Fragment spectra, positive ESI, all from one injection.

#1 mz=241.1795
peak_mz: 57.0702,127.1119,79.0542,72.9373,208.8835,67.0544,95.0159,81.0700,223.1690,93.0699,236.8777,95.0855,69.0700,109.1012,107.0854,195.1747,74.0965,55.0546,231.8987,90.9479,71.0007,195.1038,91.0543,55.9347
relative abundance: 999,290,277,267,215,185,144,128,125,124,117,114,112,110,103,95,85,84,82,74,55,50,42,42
ann: C4H9+,C8H15O+,C6H7+,-,-,C5H7+,-,C6H9+,C14H23O2+,C7H9+,-,C7H11+,C5H9+,C8H13+,C8H11+,C13H23O+,-,C4H7+,-,-,-,-,C7H7+,-
Call: The ion is C14H25O3+.

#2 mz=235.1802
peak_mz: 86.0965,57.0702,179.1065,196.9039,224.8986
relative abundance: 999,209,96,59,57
ann: C5H12N+,C4H9+,-,-,-
Call: C14H23N2O+; most likely C14H22N2O as [M+H]+. No structure assigned.

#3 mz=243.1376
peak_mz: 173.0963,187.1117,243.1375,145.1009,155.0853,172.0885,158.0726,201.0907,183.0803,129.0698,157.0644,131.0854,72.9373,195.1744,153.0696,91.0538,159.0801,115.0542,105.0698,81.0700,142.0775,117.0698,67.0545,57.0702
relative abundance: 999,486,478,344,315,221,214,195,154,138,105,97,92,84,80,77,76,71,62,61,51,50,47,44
ann: C12H13O+,C13H15O+,C16H19O2+ (precursor),C11H13+,C12H11+,C12H12O+•,C11H10O+•,C13H13O2+,C13H11O+,C10H9+,C11H9O+,C10H11+,-,-,C12H9+,C7H7+,C11H11O+,C9H7+,C8H9+,C6H9+,-,C9H9+,C5H7+,C4H9+
Call: The ion is C16H19O2+.

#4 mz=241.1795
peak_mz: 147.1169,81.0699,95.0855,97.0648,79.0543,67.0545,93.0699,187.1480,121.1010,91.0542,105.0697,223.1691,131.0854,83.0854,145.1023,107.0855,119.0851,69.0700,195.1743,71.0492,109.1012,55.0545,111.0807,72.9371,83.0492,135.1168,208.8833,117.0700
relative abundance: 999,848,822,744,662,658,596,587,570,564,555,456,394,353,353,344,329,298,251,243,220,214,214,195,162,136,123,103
ann: C11H15+,C6H9+,C7H11+,C6H9O+,C6H7+,C5H7+,C7H9+,-,C9H13+,C7H7+,C8H9+,C14H23O2+,C10H11+,C6H11+,-,C8H11+,C9H11+,C5H9+,C13H23O+,C4H7O+,C8H13+,C4H7+,C7H11O+,-,C5H7O+,C10H15+,-,C9H9+
Call: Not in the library, but it fragments like FA 18:3;O offset by -54.0470 = -C4H6. Ion C14H25O3+, neutral C14H24O3. The scaffold is a hypothesis.

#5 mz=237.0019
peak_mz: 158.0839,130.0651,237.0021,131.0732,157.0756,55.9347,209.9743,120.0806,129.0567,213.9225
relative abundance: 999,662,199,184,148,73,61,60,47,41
ann: C10H10N2+•,C9H8N+,C10H10BrN2+ (precursor),C9H9N+•,C10H9N2+,-,-,C8H10N+,-,-
Call: C10H10BrN2+; most likely C10H9BrN2 as [M+H]+. No structure assigned.

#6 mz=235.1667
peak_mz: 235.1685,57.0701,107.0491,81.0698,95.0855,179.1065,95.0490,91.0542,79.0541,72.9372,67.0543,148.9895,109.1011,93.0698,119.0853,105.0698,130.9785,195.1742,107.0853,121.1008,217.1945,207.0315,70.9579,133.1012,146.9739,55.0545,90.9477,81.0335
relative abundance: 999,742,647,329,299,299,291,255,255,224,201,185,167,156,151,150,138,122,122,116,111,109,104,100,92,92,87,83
ann: C15H23O2+ (precursor),C4H9+,C7H7O+,C6H9+,C7H11+,C11H15O2+,C6H7O+,C7H7+,C6H7+,-,C5H7+,-,C8H13+,C7H9+,C9H11+,C8H9+,-,-,C8H11+,C9H13+,-,-,-,C10H13+,-,C4H7+,-,C5H5O+
Call: The ion is C15H23O2+.

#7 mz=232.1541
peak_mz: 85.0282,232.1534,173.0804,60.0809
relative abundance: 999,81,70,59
ann: C4H5O2+,C11H22NO4+ (precursor),C8H13O4+,C3H10N+
Call: CAR 4:0, C11H21NO4, [M+H]+; acylcarnitine by its class-specific fragments.

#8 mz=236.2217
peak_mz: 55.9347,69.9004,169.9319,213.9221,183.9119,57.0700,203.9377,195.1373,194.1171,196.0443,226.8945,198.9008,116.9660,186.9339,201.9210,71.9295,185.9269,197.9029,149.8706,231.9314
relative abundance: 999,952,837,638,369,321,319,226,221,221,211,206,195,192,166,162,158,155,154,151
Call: Unassigned.

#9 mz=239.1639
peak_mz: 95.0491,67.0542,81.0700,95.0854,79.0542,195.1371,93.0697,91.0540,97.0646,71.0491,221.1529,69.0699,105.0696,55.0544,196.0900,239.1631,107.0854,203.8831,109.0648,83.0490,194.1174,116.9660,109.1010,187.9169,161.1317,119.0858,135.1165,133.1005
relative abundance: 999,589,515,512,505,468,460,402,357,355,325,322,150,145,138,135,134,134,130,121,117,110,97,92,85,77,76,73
ann: C6H7O+,C5H7+,C6H9+,C7H11+,C6H7+,C12H19O2+,C7H9+,C7H7+,C6H9O+,C4H7O+,C14H21O2+,C5H9+,C8H9+,C4H7+,-,C14H23O3+ (precursor),C8H11+,-,C7H9O+,C5H7O+,-,-,C8H13+,-,-,-,-,C10H13+
Call: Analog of Perillaldehyde (C=C(C)C1CC=C(C=O)CC1); mass difference +88.0524, +C4H8O2. So [M+H]+ of C14H22O3. The formula is firmer than the structure.

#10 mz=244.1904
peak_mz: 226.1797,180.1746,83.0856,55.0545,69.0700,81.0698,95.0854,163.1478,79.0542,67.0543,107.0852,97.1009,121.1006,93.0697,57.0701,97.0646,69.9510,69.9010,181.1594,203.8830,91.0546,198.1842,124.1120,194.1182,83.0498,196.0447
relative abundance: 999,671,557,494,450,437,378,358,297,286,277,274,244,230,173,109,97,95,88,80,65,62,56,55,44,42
ann: C13H24NO2+,C12H22N+,C6H11+,C4H7+,C5H9+,C6H9+,C7H11+,C12H19+,C6H7+,C5H7+,C8H11+,C7H13+,C9H13+,C7H9+,C4H9+,C6H9O+,-,-,C12H21O+,-,C7H7+,C12H24NO+,C8H14N+,-,C5H7O+,-
Call: C13H26NO3+; most likely C13H25NO3 as [M+H]+. No structure assigned. Likely class: Fatty Acyls.
Chance of each structure for C13H25NO3 [M+H]+: 13-amino-13-oxotridecanoic acid, NC(=O)CCCCCCCCCCCC(=O)O (in silico) 0.21; other 0.79

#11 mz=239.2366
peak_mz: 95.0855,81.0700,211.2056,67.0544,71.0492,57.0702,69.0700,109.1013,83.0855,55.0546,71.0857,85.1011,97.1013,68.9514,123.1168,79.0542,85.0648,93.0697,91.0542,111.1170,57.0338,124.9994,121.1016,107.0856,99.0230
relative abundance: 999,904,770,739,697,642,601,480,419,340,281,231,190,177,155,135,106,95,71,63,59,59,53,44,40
ann: C7H11+,C6H9+,C14H27O+,C5H7+,C4H7O+,C4H9+,C5H9+,C8H13+,C6H11+,C4H7+,C5H11+,C6H13+,C7H13+,-,C9H15+,C6H7+,C5H9O+,C7H9+,-,C8H15+,C3H5O+,-,C9H13+,C8H11+,-
Call: The ion is C16H31O+. Likely class: Fatty Acyls.

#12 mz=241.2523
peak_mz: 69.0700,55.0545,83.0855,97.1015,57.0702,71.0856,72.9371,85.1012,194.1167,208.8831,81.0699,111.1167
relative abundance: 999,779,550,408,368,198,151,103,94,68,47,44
ann: C5H9+,C4H7+,C6H11+,C7H13+,C4H9+,C5H11+,-,C6H13+,-,-,C6H9+,C8H15+
Call: The ion is C16H33O+.

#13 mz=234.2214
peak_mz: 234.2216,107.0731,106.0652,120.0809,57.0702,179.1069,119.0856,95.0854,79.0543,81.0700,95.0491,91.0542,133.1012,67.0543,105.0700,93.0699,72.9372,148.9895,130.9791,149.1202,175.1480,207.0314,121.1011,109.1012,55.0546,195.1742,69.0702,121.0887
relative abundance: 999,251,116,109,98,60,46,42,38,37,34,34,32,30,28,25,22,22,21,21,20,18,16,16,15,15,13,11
ann: C16H28N+ (precursor),C7H9N+•,C7H8N+,C8H10N+,C4H9+,-,C9H11+,C7H11+,C6H7+,C6H9+,-,C7H7+,C10H13+,C5H7+,C8H9+,C7H9+,-,-,-,-,C13H19+,-,C9H13+,C8H13+,C4H7+,-,C5H9+,-
Call: C16H28N+; most likely C16H27N as [M+H]+. No structure assigned.

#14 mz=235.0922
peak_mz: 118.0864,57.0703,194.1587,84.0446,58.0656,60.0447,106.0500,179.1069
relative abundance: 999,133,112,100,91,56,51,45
ann: C5H12NO2+,C4H9+,-,C4H6NO+,C3H8N+,C2H6NO+,C3H8NO3+,-
Call: C8H15N2O6+; most likely C8H14N2O6 as [M+H]+. No structure assigned. Likely class: Carboxylic acids and derivatives.
Chance of each structure for C8H14N2O6 [M+H]+: NC(CCC(=O)NC(CO)C(=O)O)C(=O)O 0.14; H-glu-ser-oh, NC(CCC(=O)O)C(=O)NC(CO)C(=O)O 0.05; other 0.81

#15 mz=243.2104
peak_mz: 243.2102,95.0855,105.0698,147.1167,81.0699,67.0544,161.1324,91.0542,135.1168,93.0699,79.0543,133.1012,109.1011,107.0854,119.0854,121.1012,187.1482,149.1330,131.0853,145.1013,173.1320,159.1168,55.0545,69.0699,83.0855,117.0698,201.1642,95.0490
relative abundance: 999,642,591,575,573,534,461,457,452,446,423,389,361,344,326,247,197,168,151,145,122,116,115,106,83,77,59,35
ann: C18H27+ (precursor),C7H11+,C8H9+,C11H15+,C6H9+,C5H7+,C12H17+,C7H7+,C10H15+,C7H9+,C6H7+,C10H13+,C8H13+,C8H11+,C9H11+,C9H13+,C14H19+,C11H17+,C10H11+,C11H13+,C13H17+,C12H15+,C4H7+,C5H9+,C6H11+,C9H9+,C15H21+,-
Call: The ion is C18H27+.

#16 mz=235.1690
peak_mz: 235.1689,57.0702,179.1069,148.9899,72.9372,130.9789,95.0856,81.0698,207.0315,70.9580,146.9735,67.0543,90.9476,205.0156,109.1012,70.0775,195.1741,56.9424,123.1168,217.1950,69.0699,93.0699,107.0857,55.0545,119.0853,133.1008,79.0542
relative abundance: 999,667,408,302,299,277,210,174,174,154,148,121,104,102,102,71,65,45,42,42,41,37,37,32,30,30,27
ann: C15H23O2+ (precursor),C4H9+,C11H15O2+,-,-,-,C7H11+,C6H9+,-,-,-,C5H7+,-,-,C8H13+,-,-,-,C9H15+,-,C5H9+,C7H9+,C8H11+,C4H7+,C9H11+,C10H13+,C6H7+
Call: The ion is C15H23O2+.

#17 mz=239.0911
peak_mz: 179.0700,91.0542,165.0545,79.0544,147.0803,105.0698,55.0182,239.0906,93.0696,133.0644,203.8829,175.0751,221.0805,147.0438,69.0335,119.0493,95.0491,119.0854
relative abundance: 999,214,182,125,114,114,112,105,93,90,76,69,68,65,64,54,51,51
ann: C10H11O3+,C7H7+,C9H9O3+,C6H7+,C10H11O+,C8H9+,C3H3O+,C12H15O5+ (precursor),C7H9+,C9H9O+,-,C11H11O2+,C12H13O4+,C9H7O2+,C4H5O+,C8H7O+,C6H7O+,C9H11+
Call: C12H15O5+; most likely C12H14O5 as [M+H]+. No structure assigned.
Chance of each structure for C12H14O5 [M+H]+: 3-carboxy-4-methyl-5-propylene-2-furanpropanoic acid, CC=Cc1oc(CCC(=O)O)c(C(=O)O)c1C 0.11; 3,4-dimethyl-5-carboxyethyl-2-furanacrylic acid, Cc1c(C=CC(=O)O)oc(CCC(=O)O)c1C 0.04; other 0.85

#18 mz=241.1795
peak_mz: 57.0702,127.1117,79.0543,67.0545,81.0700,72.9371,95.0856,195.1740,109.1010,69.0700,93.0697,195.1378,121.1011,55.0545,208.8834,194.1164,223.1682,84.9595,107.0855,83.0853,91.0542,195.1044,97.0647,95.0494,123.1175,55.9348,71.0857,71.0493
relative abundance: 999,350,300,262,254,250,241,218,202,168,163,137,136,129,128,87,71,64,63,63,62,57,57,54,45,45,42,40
ann: C4H9+,C8H15O+,C6H7+,C5H7+,C6H9+,-,C7H11+,C13H23O+,C8H13+,C5H9+,C7H9+,C12H19O2+,C9H13+,C4H7+,-,-,C14H23O2+,-,C8H11+,C6H11+,C7H7+,-,C6H9O+,C6H7O+,C9H15+,-,C5H11+,C4H7O+
Call: The ion is C14H25O3+.

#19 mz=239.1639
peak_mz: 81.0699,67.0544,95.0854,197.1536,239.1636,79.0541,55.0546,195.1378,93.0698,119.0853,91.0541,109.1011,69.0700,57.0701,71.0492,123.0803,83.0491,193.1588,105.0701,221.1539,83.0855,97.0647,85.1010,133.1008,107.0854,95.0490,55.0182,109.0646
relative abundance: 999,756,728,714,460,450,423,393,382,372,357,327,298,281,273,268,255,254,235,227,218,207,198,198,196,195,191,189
ann: C6H9+,C5H7+,C7H11+,C12H21O2+,C14H23O3+ (precursor),C6H7+,C4H7+,C12H19O2+,C7H9+,C9H11+,C7H7+,C8H13+,C5H9+,C4H9+,C4H7O+,C8H11O+,C5H7O+,C13H21O+,C8H9+,C14H21O2+,C6H11+,C6H9O+,C6H13+,C10H13+,C8H11+,C6H7O+,C3H3O+,C7H9O+
Call: The ion is C14H23O3+.

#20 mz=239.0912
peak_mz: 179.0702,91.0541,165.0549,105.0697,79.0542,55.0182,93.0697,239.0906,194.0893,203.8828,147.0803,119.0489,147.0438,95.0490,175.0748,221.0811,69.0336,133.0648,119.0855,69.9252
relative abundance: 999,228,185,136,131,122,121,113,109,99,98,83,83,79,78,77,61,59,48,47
ann: C10H11O3+,C7H7+,C9H9O3+,C8H9+,C6H7+,C3H3O+,C7H9+,C12H15O5+ (precursor),-,-,C10H11O+,C8H7O+,C9H7O2+,C6H7O+,C11H11O2+,C12H13O4+,C4H5O+,C9H9O+,C9H11+,-
Call: C12H15O5+; most likely C12H14O5 as [M+H]+. No structure assigned.
Chance of each structure for C12H14O5 [M+H]+: 3-carboxy-4-methyl-5-propylene-2-furanpropanoic acid, CC=Cc1oc(CCC(=O)O)c(C(=O)O)c1C 0.11; 3,4-dimethyl-5-carboxyethyl-2-furanacrylic acid, Cc1c(C=CC(=O)O)oc(CCC(=O)O)c1C 0.04; other 0.85

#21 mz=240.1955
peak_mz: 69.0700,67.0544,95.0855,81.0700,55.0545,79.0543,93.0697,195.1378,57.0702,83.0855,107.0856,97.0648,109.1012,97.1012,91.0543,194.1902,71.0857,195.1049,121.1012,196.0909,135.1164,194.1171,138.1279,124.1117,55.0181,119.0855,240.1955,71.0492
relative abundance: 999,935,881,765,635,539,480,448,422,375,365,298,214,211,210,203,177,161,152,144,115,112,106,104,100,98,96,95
ann: C5H9+,C5H7+,C7H11+,C6H9+,C4H7+,C6H7+,C7H9+,C12H19O2+,C4H9+,C6H11+,C8H11+,C6H9O+,C8H13+,C7H13+,C7H7+,C13H24N+,C5H11+,-,C9H13+,-,C10H15+,-,-,-,C3H3O+,C9H11+,C14H26NO2+ (precursor),C4H7O+
Call: The ion is C14H26NO2+.

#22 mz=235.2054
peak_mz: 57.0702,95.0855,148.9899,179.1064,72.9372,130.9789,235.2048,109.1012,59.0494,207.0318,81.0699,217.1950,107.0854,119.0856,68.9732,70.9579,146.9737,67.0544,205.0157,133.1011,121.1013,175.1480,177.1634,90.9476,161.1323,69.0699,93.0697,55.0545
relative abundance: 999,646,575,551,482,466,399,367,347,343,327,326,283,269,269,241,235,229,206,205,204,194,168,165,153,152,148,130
ann: C4H9+,C7H11+,-,-,-,-,C16H27O+ (precursor),C8H13+,C3H7O+,-,C6H9+,C16H25+,C8H11+,C9H11+,-,-,-,C5H7+,-,C10H13+,C9H13+,C13H19+,C13H21+,-,C12H17+,C5H9+,C7H9+,C4H7+
Call: C16H27O+; most likely C16H26O as [M+H]+. No structure assigned.
